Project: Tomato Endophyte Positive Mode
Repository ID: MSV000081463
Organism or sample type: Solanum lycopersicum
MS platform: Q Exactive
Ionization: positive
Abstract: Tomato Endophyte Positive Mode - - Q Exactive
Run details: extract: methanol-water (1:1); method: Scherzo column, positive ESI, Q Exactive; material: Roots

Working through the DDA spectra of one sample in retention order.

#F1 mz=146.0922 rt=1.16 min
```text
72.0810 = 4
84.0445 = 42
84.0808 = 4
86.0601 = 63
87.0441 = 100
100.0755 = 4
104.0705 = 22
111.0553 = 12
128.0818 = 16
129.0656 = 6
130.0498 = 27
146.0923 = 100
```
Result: [M+H]+ of C5H11N3O2. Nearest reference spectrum 4-guanidinobutanoic acid, N=C(N)NCCCC(=O)O; the fit is partial, so an isomer is as likely.
Assigned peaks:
- 86.0601 C4H8NO+ (CH4N2O lost)
- 87.0441 C4H7O2+ (CH5N3 lost)
- 104.0705 C4H10NO2+ (CH2N2 lost)
- 111.0553 C5H7N2O+ (H2O + NH3 lost)
- 128.0818 C5H10N3O+ (H2O lost)
- 129.0656 C5H9N2O2+ (NH3 lost)
- 146.0923 C5H12N3O2+ (precursor)

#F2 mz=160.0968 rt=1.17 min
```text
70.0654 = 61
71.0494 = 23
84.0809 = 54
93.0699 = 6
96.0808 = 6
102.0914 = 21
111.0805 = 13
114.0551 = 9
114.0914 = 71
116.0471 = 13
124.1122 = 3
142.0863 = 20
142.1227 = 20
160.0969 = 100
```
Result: Ion formula C7H14NO3+; adduct and structure open.
Assigned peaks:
- 70.0654 C4H8N+ (C3H6O3 lost)
- 71.0494 C4H7O+ (C3H7NO2 lost)
- 84.0809 C5H10N+ (C2H4O3 lost)
- 96.0808 C6H10N+ (CH2O2 + H2O lost)
- 102.0914 C5H12NO+ (C2H2O2 lost)
- 114.0551 C5H8NO2+ (C2H6O lost)
- 114.0914 C6H12NO+ (CH2O2 lost)
- 142.0863 C7H12NO2+ (H2O lost)
- 160.0969 C7H14NO3+ (precursor)

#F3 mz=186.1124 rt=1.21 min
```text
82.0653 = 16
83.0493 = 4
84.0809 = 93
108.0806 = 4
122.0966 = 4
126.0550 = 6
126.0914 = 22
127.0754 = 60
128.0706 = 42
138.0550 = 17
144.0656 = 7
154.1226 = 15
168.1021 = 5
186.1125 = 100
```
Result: Ion formula C9H16NO3+; adduct and structure open.
Assigned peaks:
- 82.0653 C5H8N+ (C4H8O3 lost)
- 83.0493 C5H7O+ (C4H9NO2 lost)
- 84.0809 C5H10N+ (C4H6O3 lost)
- 108.0806 C7H10N+ (C2H6O3 lost)
- 122.0966 C8H12N+ (CH2O2 + H2O lost)
- 126.0550 C6H8NO2+ (C3H8O lost)
- 126.0914 C7H12NO+ (C2H4O2 lost)
- 127.0754 C7H11O2+ (C2H5NO lost)
- 128.0706 C6H10NO2+ (C3H6O lost)
- 138.0550 C7H8NO2+ (C2H8O lost)
- 144.0656 C6H10NO3+ (C3H6 lost)
- 168.1021 C9H14NO2+ (H2O lost)
- 186.1125 C9H16NO3+ (precursor)

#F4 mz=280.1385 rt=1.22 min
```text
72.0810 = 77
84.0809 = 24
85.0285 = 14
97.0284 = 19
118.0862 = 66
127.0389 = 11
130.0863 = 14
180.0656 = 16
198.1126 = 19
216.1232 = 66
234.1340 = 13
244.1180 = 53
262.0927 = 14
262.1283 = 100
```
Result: Level 3: related to the [M+H]+ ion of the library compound, CC(C)(C)C(N)C(=O)OCC(=O)C(O)C(O)C(O)CO, with -CH2 (-14.0157 Da). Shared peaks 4, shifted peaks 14. Ion C11H22NO7+, neutral C11H21NO7. Treat the relationship as a lead only.
Assigned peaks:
- 72.0810 C4H10N+
- 84.0809 C5H10N+ (C6H12O7 lost)
- 85.0285 C4H5O2+ (C7H17NO5 lost)
- 97.0284 C5H5O2+ (C6H17NO5 lost)
- 118.0862 C5H12NO2+ (C6H10O5 lost)
- 130.0863 C6H12NO2+ (C5H10O5 lost)
- 198.1126 C10H16NO3+ (CH6O4 lost)
- 216.1232 C10H18NO4+ (CH2O2 + H2O lost)
- 234.1340 C10H20NO5+ (CH2O2 lost)
- 244.1180 C11H18NO5+ (2 H2O lost)
- 262.1283 C11H20NO6+ (H2O lost)

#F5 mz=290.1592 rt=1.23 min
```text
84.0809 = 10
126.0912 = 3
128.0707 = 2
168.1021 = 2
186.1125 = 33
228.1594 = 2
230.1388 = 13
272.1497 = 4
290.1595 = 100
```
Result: Ion formula C13H24NO6+; adduct and structure open.
Assigned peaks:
- 84.0809 C5H10N+
- 126.0912 C7H12NO+ (C6H12O5 lost)
- 128.0707 C6H10NO2+ (C7H14O4 lost)
- 168.1021 C9H14NO2+ (C4H10O4 lost)
- 186.1125 C9H16NO3+ (C4H8O3 lost)
- 228.1594 C12H22NO3+ (CH2O3 lost)
- 230.1388 C11H20NO4+ (C2H4O2 lost)
- 272.1497 C13H22NO5+ (H2O lost)
- 290.1595 C13H24NO6+ (precursor)

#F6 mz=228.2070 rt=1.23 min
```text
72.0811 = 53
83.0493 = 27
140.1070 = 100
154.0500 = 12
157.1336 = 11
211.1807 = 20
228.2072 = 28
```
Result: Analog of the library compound (CCCC(=O)NCCCCNCCCN); mass difference +12.0000, +C. 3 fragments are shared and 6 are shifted. Ion C12H26N3O+, neutral C12H25N3O. The formula is firmer than the structure.
Assigned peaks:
- 72.0811 C4H10N+ (C8H16N2O lost)
- 83.0493 C5H7O+ (C7H19N3 lost)
- 140.1070 C8H14NO+ (C4H12N2 lost)
- 157.1336 C8H17N2O+ (C4H9N lost)
- 211.1807 C12H23N2O+ (NH3 lost)
- 228.2072 C12H26N3O+ (precursor)

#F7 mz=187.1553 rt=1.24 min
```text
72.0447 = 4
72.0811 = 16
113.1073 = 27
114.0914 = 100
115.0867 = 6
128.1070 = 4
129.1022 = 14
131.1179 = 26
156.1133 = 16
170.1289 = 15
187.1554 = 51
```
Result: Ion C8H19N4O+, likely [M+H]+ of C8H18N4O; structure open. Likely class: Carboxylic acids and derivatives.
Assigned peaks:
- 72.0447 C3H6NO+ (C5H13N3 lost)
- 72.0811 C4H10N+ (C4H9N3O lost)
- 113.1073 C6H13N2+ (C2H6N2O lost)
- 114.0914 C6H12NO+ (C2H7N3 lost)
- 115.0867 C5H11N2O+ (C3H8N2 lost)
- 128.1070 C7H14NO+ (CH5N3 lost)
- 129.1022 C6H13N2O+ (C2H6N2 lost)
- 131.1179 C6H15N2O+ (C2H4N2 lost)
- 156.1133 C7H14N3O+ (CH5N lost)
- 170.1289 C8H16N3O+ (NH3 lost)
- 187.1554 C8H19N4O+ (precursor)
Possible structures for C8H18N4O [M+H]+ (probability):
- CN=C(N)NCCCCNC(C)=O (in silico) (0.13)
- other (0.87)

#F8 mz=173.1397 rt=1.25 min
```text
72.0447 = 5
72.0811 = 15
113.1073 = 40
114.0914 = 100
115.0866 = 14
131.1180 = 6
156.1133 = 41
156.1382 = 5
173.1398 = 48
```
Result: Formula C7H16N4O, ion [M+H]+. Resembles Acetylagmatine (CC(=O)NCCCCN=C(N)N) but not peak for peak; possibly an isomer.
Assigned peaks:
- 113.1073 C6H13N2+ (CH4N2O lost)
- 114.0914 C6H12NO+ (CH5N3 lost)
- 115.0866 C5H11N2O+ (C2H6N2 lost)
- 131.1180 C6H15N2O+ (CH2N2 lost)
- 156.1133 C7H14N3O+ (NH3 lost)
- 173.1398 C7H17N4O+ (precursor)

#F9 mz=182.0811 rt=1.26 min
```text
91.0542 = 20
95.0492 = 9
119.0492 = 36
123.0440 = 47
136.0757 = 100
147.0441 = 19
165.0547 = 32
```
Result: Ion formula C9H12NO3+; adduct and structure open.
Assigned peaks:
- 91.0542 C7H7+ (C2H5NO3 lost)
- 95.0492 C6H7O+ (C3H5NO2 lost)
- 119.0492 C8H7O+ (CH5NO2 lost)
- 123.0440 C7H7O2+ (C2H5NO lost)
- 136.0757 C8H10NO+ (CH2O2 lost)
- 147.0441 C9H7O2+ (H2O + NH3 lost)
- 165.0547 C9H9O3+ (NH3 lost)

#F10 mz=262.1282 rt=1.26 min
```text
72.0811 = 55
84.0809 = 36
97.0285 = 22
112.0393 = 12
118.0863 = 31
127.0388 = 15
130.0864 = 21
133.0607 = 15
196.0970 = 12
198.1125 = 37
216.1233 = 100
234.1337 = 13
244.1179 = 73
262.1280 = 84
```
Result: Ion formula C11H20NO6+; adduct and structure open. Likely class: Carboxylic acids and derivatives. Possibly an in-source product of F4.
Assigned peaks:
- 72.0811 C4H10N+ (C7H10O6 lost)
- 84.0809 C5H10N+ (C6H10O6 lost)
- 97.0285 C5H5O2+ (C6H15NO4 lost)
- 112.0393 C5H6NO2+ (C6H14O4 lost)
- 118.0863 C5H12NO2+ (C6H8O4 lost)
- 127.0388 C6H7O3+ (C5H13NO3 lost)
- 130.0864 C6H12NO2+ (C5H8O4 lost)
- 196.0970 C10H14NO3+ (CH6O3 lost)
- 198.1125 C10H16NO3+ (CH2O2 + H2O lost)
- 216.1233 C10H18NO4+ (CH2O2 lost)
- 234.1337 C10H20NO5+ (CO lost)
- 244.1179 C11H18NO5+ (H2O lost)
- 262.1280 C11H20NO6+ (precursor)

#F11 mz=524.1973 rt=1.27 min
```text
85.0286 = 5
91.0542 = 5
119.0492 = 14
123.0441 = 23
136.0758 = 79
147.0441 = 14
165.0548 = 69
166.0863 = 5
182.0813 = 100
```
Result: Precursor ion composition C21H34NO14+; no structure assigned.
Assigned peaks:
- 85.0286 C4H5O2+
- 91.0542 C7H7+
- 119.0492 C8H7O+
- 123.0441 C7H7O2+
- 147.0441 C9H7O2+
- 165.0548 C9H9O3+
- 166.0863 C9H12NO2+
- 182.0813 C9H12NO3+

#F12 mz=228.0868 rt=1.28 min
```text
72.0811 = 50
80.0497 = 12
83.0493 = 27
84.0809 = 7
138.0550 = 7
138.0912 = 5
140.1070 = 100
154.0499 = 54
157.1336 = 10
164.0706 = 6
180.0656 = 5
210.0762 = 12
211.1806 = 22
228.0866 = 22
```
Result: Ion formula C10H14NO5+; adduct and structure open.
Assigned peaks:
- 72.0811 C4H10N+ (C6H4O5 lost)
- 80.0497 C5H6N+ (C5H8O5 lost)
- 83.0493 C5H7O+ (C5H7NO4 lost)
- 84.0809 C5H10N+ (C5H4O5 lost)
- 138.0550 C7H8NO2+ (C3H6O3 lost)
- 138.0912 C8H12NO+ (C2H2O4 lost)
- 140.1070 C8H14NO+ (C2O4 lost)
- 154.0499 C7H8NO3+ (C3H6O2 lost)
- 164.0706 C9H10NO2+ (CH2O2 + H2O lost)
- 180.0656 C9H10NO3+ (CH4O2 lost)
- 210.0762 C10H12NO4+ (H2O lost)
- 228.0866 C10H14NO5+ (precursor)

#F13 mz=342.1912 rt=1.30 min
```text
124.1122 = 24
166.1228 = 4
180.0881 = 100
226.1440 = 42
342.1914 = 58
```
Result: No annotation.

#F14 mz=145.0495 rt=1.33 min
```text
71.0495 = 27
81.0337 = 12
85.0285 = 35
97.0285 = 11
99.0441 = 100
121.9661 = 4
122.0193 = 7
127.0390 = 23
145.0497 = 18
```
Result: Ion formula C6H9O4+; adduct and structure open.
Assigned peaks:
- 71.0495 C4H7O+ (C2H2O3 lost)
- 81.0337 C5H5O+ (CH2O2 + H2O lost)
- 85.0285 C4H5O2+ (C2H4O2 lost)
- 97.0285 C5H5O2+ (CH4O2 lost)
- 99.0441 C5H7O2+ (CH2O2 lost)
- 127.0390 C6H7O3+ (H2O lost)
- 145.0497 C6H9O4+ (precursor)

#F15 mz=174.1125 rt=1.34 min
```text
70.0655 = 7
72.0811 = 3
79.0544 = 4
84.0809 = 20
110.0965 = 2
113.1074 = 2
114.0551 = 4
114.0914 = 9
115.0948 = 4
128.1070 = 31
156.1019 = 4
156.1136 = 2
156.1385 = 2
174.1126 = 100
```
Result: Ion C8H16NO3+, likely [M+H]+ of C8H15NO3; structure open.
Assigned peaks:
- 70.0655 C4H8N+ (C4H8O3 lost)
- 72.0811 C4H10N+ (C4H6O3 lost)
- 79.0544 C6H7+ (C2H9NO3 lost)
- 84.0809 C5H10N+ (C3H6O3 lost)
- 110.0965 C7H12N+ (CH2O2 + H2O lost)
- 114.0551 C5H8NO2+ (C3H8O lost)
- 114.0914 C6H12NO+ (C2H4O2 lost)
- 128.1070 C7H14NO+ (CH2O2 lost)
- 156.1019 C8H14NO2+ (H2O lost)
- 174.1126 C8H16NO3+ (precursor)

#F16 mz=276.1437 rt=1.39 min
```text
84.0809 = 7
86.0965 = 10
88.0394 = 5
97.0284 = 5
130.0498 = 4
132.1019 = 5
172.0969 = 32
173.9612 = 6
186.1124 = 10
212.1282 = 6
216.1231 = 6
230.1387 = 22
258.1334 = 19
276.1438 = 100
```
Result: Ion formula C12H22NO6+; adduct and structure open. Likely class: Carboxylic acids and derivatives.
Assigned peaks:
- 84.0809 C5H10N+ (C7H12O6 lost)
- 86.0965 C5H12N+ (C7H10O6 lost)
- 88.0394 C3H6NO2+ (C9H16O4 lost)
- 97.0284 C5H5O2+ (C7H17NO4 lost)
- 130.0498 C5H8NO3+ (C7H14O3 lost)
- 132.1019 C6H14NO2+ (C6H8O4 lost)
- 172.0969 C8H14NO3+ (C4H8O3 lost)
- 186.1124 C9H16NO3+ (C3H6O3 lost)
- 212.1282 C11H18NO3+ (CH2O2 + H2O lost)
- 216.1231 C10H18NO4+ (C2H4O2 lost)
- 230.1387 C11H20NO4+ (CH2O2 lost)
- 258.1334 C12H20NO5+ (H2O lost)
- 276.1438 C12H22NO6+ (precursor)

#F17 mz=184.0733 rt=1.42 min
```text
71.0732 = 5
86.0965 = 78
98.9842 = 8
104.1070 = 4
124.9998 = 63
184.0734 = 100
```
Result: Level 2: Phosphocholine | C5H15NO4P | [M]+ | C[N+](C)(C)CCOP(=O)(O)O.
Assigned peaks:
- 86.0965 C5H12N+ (H3PO4 lost)
- 98.9842 H4O4P+ (C5H11N lost)
- 104.1070 C5H14NO+ choline
- 124.9998 C2H6O4P+ (C3H9N lost)
- 184.0734 C5H15NO4P+ (precursor)

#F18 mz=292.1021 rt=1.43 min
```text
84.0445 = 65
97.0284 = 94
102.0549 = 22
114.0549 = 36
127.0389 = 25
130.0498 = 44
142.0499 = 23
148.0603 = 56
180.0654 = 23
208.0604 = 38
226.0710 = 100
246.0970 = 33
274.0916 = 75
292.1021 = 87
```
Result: Ion formula C11H18NO8+; adduct and structure open. Likely class: Carboxylic acids and derivatives.
Assigned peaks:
- 84.0445 C4H6NO+
- 97.0284 C5H5O2+ (C6H13NO6 lost)
- 102.0549 C4H8NO2+ (C7H10O6 lost)
- 114.0549 C5H8NO2+ (C6H10O6 lost)
- 127.0389 C6H7O3+ (C5H11NO5 lost)
- 130.0498 C5H8NO3+ (C6H10O5 lost)
- 142.0499 C6H8NO3+ (C5H10O5 lost)
- 148.0603 C5H10NO4+ (C6H8O4 lost)
- 180.0654 C9H10NO3+ (C2H8O5 lost)
- 208.0604 C10H10NO4+ (CH8O4 lost)
- 226.0710 C10H12NO5+ (CH6O3 lost)
- 246.0970 C10H16NO6+ (CH2O2 lost)
- 274.0916 C11H16NO7+ (H2O lost)
- 292.1021 C11H18NO8+ (precursor)

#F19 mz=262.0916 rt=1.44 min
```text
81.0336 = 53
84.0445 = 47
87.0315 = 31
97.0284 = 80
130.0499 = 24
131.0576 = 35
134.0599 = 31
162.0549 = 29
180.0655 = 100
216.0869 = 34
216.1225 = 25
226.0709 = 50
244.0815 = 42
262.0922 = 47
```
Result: Ion formula C10H16NO7+; adduct and structure open.
Assigned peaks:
- 81.0336 C5H5O+ (C5H11NO6 lost)
- 84.0445 C4H6NO+ (C6H10O6 lost)
- 97.0284 C5H5O2+ (C5H11NO5 lost)
- 130.0499 C5H8NO3+ (C5H8O4 lost)
- 134.0599 C8H8NO+ (C2H8O6 lost)
- 162.0549 C9H8NO2+ (CH8O5 lost)
- 180.0655 C9H10NO3+ (CH6O4 lost)
- 216.0869 C9H14NO5+ (CH2O2 lost)
- 226.0709 C10H12NO5+ (2 H2O lost)
- 244.0815 C10H14NO6+ (H2O lost)
- 262.0922 C10H16NO7+ (precursor)

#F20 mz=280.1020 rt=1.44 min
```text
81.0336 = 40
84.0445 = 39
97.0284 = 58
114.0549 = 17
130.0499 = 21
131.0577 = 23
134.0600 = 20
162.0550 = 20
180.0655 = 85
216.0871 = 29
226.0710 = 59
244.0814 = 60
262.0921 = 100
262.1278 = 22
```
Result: Ion C10H18NO8+, likely [M+H]+ of C10H17NO8; structure open. Likely class: Carboxylic acids and derivatives.
Assigned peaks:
- 81.0336 C5H5O+ (C5H13NO7 lost)
- 84.0445 C4H6NO+ (C6H12O7 lost)
- 97.0284 C5H5O2+ (C5H13NO6 lost)
- 114.0549 C5H8NO2+ (C5H10O6 lost)
- 130.0499 C5H8NO3+ (C5H10O5 lost)
- 134.0600 C8H8NO+ (C2H10O7 lost)
- 162.0550 C9H8NO2+ (CH10O6 lost)
- 180.0655 C9H10NO3+ (CH8O5 lost)
- 216.0871 C9H14NO5+ (CH2O2 + H2O lost)
- 226.0710 C10H12NO5+ (3 H2O lost)
- 244.0814 C10H14NO6+ (2 H2O lost)
- 262.0921 C10H16NO7+ (H2O lost)
Possible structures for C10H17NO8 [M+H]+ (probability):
- O=C(O)CCC(NCC1(O)OCC(O)C1O)C(=O)O (in silico) (0.07)
- O=C(O)CCC(NCC(=O)C(O)C(O)CO)C(=O)O (in silico) (0.04)
- NC(CCC(=O)O)C(=O)OCC1OC(O)C(O)C1O (0.04)
- other (0.85)

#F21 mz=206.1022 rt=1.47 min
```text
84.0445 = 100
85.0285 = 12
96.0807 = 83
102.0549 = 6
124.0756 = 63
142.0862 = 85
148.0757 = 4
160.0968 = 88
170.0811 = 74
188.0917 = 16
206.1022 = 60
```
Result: Ion C8H16NO5+, likely [M+H]+ of C8H15NO5; structure open. Likely class: Carboxylic acids and derivatives.
Assigned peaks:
- 84.0445 C4H6NO+ (C4H10O4 lost)
- 85.0285 C4H5O2+ (C4H11NO3 lost)
- 96.0807 C6H10N+ (C2H6O5 lost)
- 102.0549 C4H8NO2+ (C4H8O3 lost)
- 124.0756 C7H10NO+ (CH6O4 lost)
- 142.0862 C7H12NO2+ (CH2O2 + H2O lost)
- 160.0968 C7H14NO3+ (CH2O2 lost)
- 170.0811 C8H12NO3+ (2 H2O lost)
- 188.0917 C8H14NO4+ (H2O lost)
- 206.1022 C8H16NO5+ (precursor)

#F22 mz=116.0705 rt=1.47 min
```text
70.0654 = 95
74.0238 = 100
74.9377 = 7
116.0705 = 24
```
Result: Ion formula C5H10NO2+; adduct and structure open.
Assigned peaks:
- 70.0654 C4H8N+ (CH2O2 lost)
- 74.0238 C2H4NO2+ (C3H6 lost)
- 116.0705 C5H10NO2+ (precursor)

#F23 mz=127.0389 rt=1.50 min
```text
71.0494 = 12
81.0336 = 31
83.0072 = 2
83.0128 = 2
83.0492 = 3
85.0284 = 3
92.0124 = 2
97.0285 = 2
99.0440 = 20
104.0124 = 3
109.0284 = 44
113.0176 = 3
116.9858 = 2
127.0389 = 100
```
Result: Level 3: related to the [M+H]+ ion of a known compound, Cc1cc(O)c(C)o1, with +O -H2 (+13.9793 Da). 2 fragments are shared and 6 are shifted. So [M+H]+ of C6H6O3. Treat the relationship as a lead only.
Assigned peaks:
- 71.0494 C4H7O+ (C2O2 lost)
- 81.0336 C5H5O+ (CH2O2 lost)
- 83.0128 C4H3O2+ (C2H4O lost)
- 85.0284 C4H5O2+ (C2H2O lost)
- 99.0440 C5H7O2+ (CO lost)
- 109.0284 C6H5O2+ (H2O lost)
- 127.0389 C6H7O3+ (precursor)

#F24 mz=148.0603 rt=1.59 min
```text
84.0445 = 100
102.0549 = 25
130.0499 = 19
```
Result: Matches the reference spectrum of glutamic acid. Formula C5H9NO4, ion [M+H]+, structure NC(CCC(=O)O)C(=O)O.
Assigned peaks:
- 84.0445 C4H6NO+ (CH2O2 + H2O lost)
- 102.0549 C4H8NO2+ (CH2O2 lost)
- 130.0499 C5H8NO3+ (H2O lost)

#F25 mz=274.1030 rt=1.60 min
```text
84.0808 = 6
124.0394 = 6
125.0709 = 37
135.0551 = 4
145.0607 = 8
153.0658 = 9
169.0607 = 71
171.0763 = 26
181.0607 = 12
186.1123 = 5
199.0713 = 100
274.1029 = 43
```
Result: Ion C10H16N3O6+, likely [M+H]+ of C10H15N3O6; structure open. Likely class: Carboxylic acids and derivatives.
Assigned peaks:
- 84.0808 C5H10N+ (C5H6N2O6 lost)
- 124.0394 C6H6NO2+ (C4H10N2O4 lost)
- 125.0709 C6H9N2O+ (C4H7NO5 lost)
- 135.0551 C7H7N2O+ (C3H9NO5 lost)
- 145.0607 C5H9N2O3+ (C5H7NO3 lost)
- 153.0658 C7H9N2O2+ (C3H7NO4 lost)
- 169.0607 C7H9N2O3+ (C3H7NO3 lost)
- 171.0763 C7H11N2O3+ (C3H5NO3 lost)
- 181.0607 C8H9N2O3+ (C2H7NO3 lost)
- 186.1123 C9H16NO3+ (CN2O3 lost)
- 199.0713 C8H11N2O4+ (C2H5NO2 lost)
- 274.1029 C10H16N3O6+ (precursor)

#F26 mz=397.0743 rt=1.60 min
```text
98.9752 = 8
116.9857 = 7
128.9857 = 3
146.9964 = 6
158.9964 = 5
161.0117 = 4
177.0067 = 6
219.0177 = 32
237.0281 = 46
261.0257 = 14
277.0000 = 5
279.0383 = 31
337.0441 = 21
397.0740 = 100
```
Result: Unknown.

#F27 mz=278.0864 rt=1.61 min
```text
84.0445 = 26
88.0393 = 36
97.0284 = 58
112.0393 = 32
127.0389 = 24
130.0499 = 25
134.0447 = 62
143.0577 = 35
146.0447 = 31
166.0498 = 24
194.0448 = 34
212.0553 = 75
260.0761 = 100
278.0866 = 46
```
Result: Ion formula C10H16NO8+; adduct and structure open. Likely class: Carboxylic acids and derivatives.
Assigned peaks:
- 84.0445 C4H6NO+ (C6H10O7 lost)
- 88.0393 C3H6NO2+ (C7H10O6 lost)
- 97.0284 C5H5O2+ (C5H11NO6 lost)
- 112.0393 C5H6NO2+ (C5H10O6 lost)
- 127.0389 C6H7O3+ (C4H9NO5 lost)
- 130.0499 C5H8NO3+ (C5H8O5 lost)
- 134.0447 C4H8NO4+ (C6H8O4 lost)
- 146.0447 C5H8NO4+ (C5H8O4 lost)
- 166.0498 C8H8NO3+ (C2H8O5 lost)
- 194.0448 C9H8NO4+ (CH8O4 lost)
- 212.0553 C9H10NO5+ (CH6O3 lost)
- 260.0761 C10H14NO7+ (H2O lost)
- 278.0866 C10H16NO8+ (precursor)

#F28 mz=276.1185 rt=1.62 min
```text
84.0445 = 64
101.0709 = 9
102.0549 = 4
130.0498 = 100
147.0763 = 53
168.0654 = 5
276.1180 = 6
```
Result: [M+H]+ of gamma-Glutamylglutamine (C10H17N3O6); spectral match. NC(=O)CCC(NC(=O)CCC(N)C(=O)O)C(=O)O Could also be Glu-Gln (NC(=O)CCC(NC(=O)C(N)CCC(=O)O)C(=O)O). Compound class: Carboxylic acids and derivatives.
Assigned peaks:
- 84.0445 C4H6NO+ (C6H12N2O5 lost)
- 101.0709 C4H9N2O+ (C6H9NO5 lost)
- 102.0549 C4H8NO2+ (C6H10N2O4 lost)
- 130.0498 C5H8NO3+ (C5H10N2O3 lost)
- 147.0763 C5H11N2O3+ (C5H7NO3 lost)
- 168.0654 C8H10NO3+ (C2H8N2O3 lost)
- 276.1180 C10H18N3O6+ (precursor)

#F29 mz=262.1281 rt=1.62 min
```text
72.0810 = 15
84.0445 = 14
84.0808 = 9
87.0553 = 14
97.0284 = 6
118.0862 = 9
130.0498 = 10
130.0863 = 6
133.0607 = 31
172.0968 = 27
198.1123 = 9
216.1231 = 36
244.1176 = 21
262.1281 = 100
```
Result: Ion formula C11H20NO6+; adduct and structure open. Likely class: Carboxylic acids and derivatives.
Assigned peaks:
- 72.0810 C4H10N+ (C7H10O6 lost)
- 84.0445 C4H6NO+ (C7H14O5 lost)
- 84.0808 C5H10N+ (C6H10O6 lost)
- 97.0284 C5H5O2+ (C6H15NO4 lost)
- 118.0862 C5H12NO2+ (C6H8O4 lost)
- 130.0498 C5H8NO3+ (C6H12O3 lost)
- 130.0863 C6H12NO2+ (C5H8O4 lost)
- 172.0968 C8H14NO3+ (C3H6O3 lost)
- 198.1123 C10H16NO3+ (CH2O2 + H2O lost)
- 216.1231 C10H18NO4+ (CH2O2 lost)
- 244.1176 C11H18NO5+ (H2O lost)
- 262.1281 C11H20NO6+ (precursor)
Possible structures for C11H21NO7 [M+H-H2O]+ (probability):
- N-(1-Deoxy-1-fructosyl)valine, CC(C)C(NCC1(O)OC(CO)C(O)C1O)C(=O)O (0.14)
- CC(C)C(NCC(=O)C(O)C(O)C(O)CO)C(=O)O (0.10)
- N-(1-deoxy-fructopyranos-1-yl)-valine betaine, CC(C)C(NCC1(O)OCC(O)C(O)C1O)C(=O)O (0.04)
- other (0.72)

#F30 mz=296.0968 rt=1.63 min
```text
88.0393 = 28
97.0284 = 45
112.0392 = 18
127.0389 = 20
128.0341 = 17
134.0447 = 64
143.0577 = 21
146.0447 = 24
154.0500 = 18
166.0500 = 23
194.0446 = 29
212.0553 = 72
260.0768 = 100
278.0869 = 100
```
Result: Ion C10H18NO9+, likely [M+H]+ of C10H17NO9; structure open. Likely class: Carboxylic acids and derivatives.
Assigned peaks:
- 88.0393 C3H6NO2+
- 97.0284 C5H5O2+ (C5H13NO7 lost)
- 112.0392 C5H6NO2+ (C5H12O7 lost)
- 127.0389 C6H7O3+ (C4H11NO6 lost)
- 128.0341 C5H6NO3+ (C5H12O6 lost)
- 134.0447 C4H8NO4+ (C6H10O5 lost)
- 146.0447 C5H8NO4+ (C5H10O5 lost)
- 154.0500 C7H8NO3+ (C3H10O6 lost)
- 166.0500 C8H8NO3+ (C2H10O6 lost)
- 194.0446 C9H8NO4+ (CH10O5 lost)
- 212.0553 C9H10NO5+ (CH8O4 lost)
- 260.0768 C10H14NO7+ (2 H2O lost)
- 278.0869 C10H16NO8+ (H2O lost)
Possible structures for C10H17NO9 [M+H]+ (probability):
- O=C(O)CC(NCC(=O)C(O)C(O)C(O)CO)C(=O)O (0.27)
- O=C(O)CC(NCC1(O)OC(CO)C(O)C1O)C(=O)O (0.06)
- other (0.67)

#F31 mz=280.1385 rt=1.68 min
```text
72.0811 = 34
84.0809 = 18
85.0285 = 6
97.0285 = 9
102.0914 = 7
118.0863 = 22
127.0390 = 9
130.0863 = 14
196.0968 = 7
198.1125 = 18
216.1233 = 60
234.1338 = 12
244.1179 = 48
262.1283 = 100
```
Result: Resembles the [M+H]+ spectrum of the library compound (CC(C)(C)C(N)C(=O)OCC(=O)C(O)C(O)C(O)CO, m/z 294.1547); the precursor differs by -CH2. (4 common, 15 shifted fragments) That gives C11H21NO7 ([M+H]+). Likely change: one CH2 fewer (demethylated form or lower homolog). The formula is firmer than the structure.
Assigned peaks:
- 72.0811 C4H10N+
- 84.0809 C5H10N+ (C6H12O7 lost)
- 85.0285 C4H5O2+ (C7H17NO5 lost)
- 97.0285 C5H5O2+ (C6H17NO5 lost)
- 102.0914 C5H12NO+ (C6H10O6 lost)
- 118.0863 C5H12NO2+ (C6H10O5 lost)
- 130.0863 C6H12NO2+ (C5H10O5 lost)
- 196.0968 C10H14NO3+ (CH8O4 lost)
- 198.1125 C10H16NO3+ (CH6O4 lost)
- 216.1233 C10H18NO4+ (CH2O2 + H2O lost)
- 234.1338 C10H20NO5+ (CH2O2 lost)
- 244.1179 C11H18NO5+ (2 H2O lost)
- 262.1283 C11H20NO6+ (H2O lost)

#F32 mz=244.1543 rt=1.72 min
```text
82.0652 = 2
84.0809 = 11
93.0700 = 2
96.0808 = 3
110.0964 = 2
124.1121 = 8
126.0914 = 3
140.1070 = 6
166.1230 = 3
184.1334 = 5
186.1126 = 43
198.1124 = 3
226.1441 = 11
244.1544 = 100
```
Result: Ion formula C12H22NO4+; adduct and structure open.
Assigned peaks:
- 82.0652 C5H8N+ (C7H14O4 lost)
- 84.0809 C5H10N+ (C7H12O4 lost)
- 93.0700 C7H9+ (C5H13NO4 lost)
- 96.0808 C6H10N+ (C6H12O4 lost)
- 110.0964 C7H12N+ (C5H10O4 lost)
- 124.1121 C8H14N+ (C4H8O4 lost)
- 126.0914 C7H12NO+ (C5H10O3 lost)
- 140.1070 C8H14NO+ (C4H8O3 lost)
- 166.1230 C10H16NO+ (C2H6O3 lost)
- 184.1334 C10H18NO2+ (C2H4O2 lost)
- 186.1126 C9H16NO3+ (C3H6O lost)
- 198.1124 C10H16NO3+ (C2H6O lost)
- 226.1441 C12H20NO3+ (H2O lost)
- 244.1544 C12H22NO4+ (precursor)

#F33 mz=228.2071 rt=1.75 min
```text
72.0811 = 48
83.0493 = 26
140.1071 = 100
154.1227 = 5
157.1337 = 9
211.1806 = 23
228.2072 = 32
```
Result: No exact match. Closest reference: a known compound, CCCC(=O)NCCCCNCCCN ([M+H]+ 216.2070), shifted by +12.0000 (+C). 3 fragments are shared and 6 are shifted. That gives C12H25N3O ([M+H]+). The link is tentative.
Assigned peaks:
- 72.0811 C4H10N+ (C8H16N2O lost)
- 83.0493 C5H7O+ (C7H19N3 lost)
- 140.1071 C8H14NO+ (C4H12N2 lost)
- 154.1227 C9H16NO+ (C3H10N2 lost)
- 157.1337 C8H17N2O+ (C4H9N lost)
- 211.1806 C12H23N2O+ (NH3 lost)
- 228.2072 C12H26N3O+ (precursor)
